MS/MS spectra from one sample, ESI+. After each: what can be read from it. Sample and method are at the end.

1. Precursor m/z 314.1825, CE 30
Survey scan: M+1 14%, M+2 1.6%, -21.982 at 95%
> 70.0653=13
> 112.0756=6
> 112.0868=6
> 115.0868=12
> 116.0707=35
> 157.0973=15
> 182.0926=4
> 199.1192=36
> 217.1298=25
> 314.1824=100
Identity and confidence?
C13H24N5O4+; most likely C13H23N5O4 as [M+H]+. No structure assigned. Class: Polypeptides. Eluted at 473 s.
Possible structures for C13H23N5O4 [M+H]+ (probability): CC(=O)NC(CCCNC(=N)N)C(=O)N1CCCC1C(=O)O (in silico), p=0.21 | something else, p=0.79
Peaks: m/z 70.0653 C4H8N+ | m/z 112.0756 C6H10NO+ | m/z 112.0868 C5H10N3+ | m/z 115.0868 C5H11N2O+ | m/z 116.0707 C5H10NO2+ | m/z 157.0973 C7H13N2O2+ | m/z 182.0926 C8H12N3O2+ | m/z 199.1192 C8H15N4O2+ | m/z 217.1298 C8H17N4O3+ | m/z 314.1824 C13H24N5O4+ (precursor)

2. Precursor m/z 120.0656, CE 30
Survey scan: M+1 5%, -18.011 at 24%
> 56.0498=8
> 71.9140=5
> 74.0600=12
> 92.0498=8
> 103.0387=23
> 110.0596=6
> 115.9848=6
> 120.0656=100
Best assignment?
C4H10NO3+; most likely C4H9NO3 as [M+H]+. No structure assigned. Eluted at 473 s.
Possible structures for C4H9NO3 [M+H]+ (probability): Aminoethoxyacetic acid, NCCOCC(=O)O, p=0.15 | something else, p=0.85
Peaks: m/z 56.0498 C3H6N+ | m/z 74.0600 C3H8NO+ | m/z 103.0387 C4H7O3+ | m/z 120.0656 C4H10NO3+ (precursor)

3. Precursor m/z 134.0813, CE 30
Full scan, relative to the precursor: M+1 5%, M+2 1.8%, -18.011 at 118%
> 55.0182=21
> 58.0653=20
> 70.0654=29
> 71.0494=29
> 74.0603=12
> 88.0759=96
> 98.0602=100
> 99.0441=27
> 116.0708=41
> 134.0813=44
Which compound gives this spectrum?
Level 3: related to the [M+H]+ ion of threonine, CC(O)C(N)C(=O)O, with +CH2 (+14.0157 Da). Likely C5H11NO3, observed as [M+H]+. Reads as one more CH2 (methylated form or homolog). The scaffold is a hypothesis. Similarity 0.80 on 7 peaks. Eluted at 473 s.
Peaks: m/z 58.0653 C3H8N+ | m/z 70.0654 C4H8N+ | m/z 71.0494 C4H7O+ | m/z 74.0603 C3H8NO+ | m/z 88.0759 C4H10NO+ | m/z 98.0602 C5H8NO+ | m/z 99.0441 C5H7O2+ | m/z 116.0708 C5H10NO2+ | m/z 134.0813 C5H12NO3+ (precursor)

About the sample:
Species: Arabidopsis thaliana
Acquired on: Thermo Q Exactive HF hybrid Orbitrap
This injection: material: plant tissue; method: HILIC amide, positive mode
Dataset: Arabidopsis Nit1 knockout metabolomics
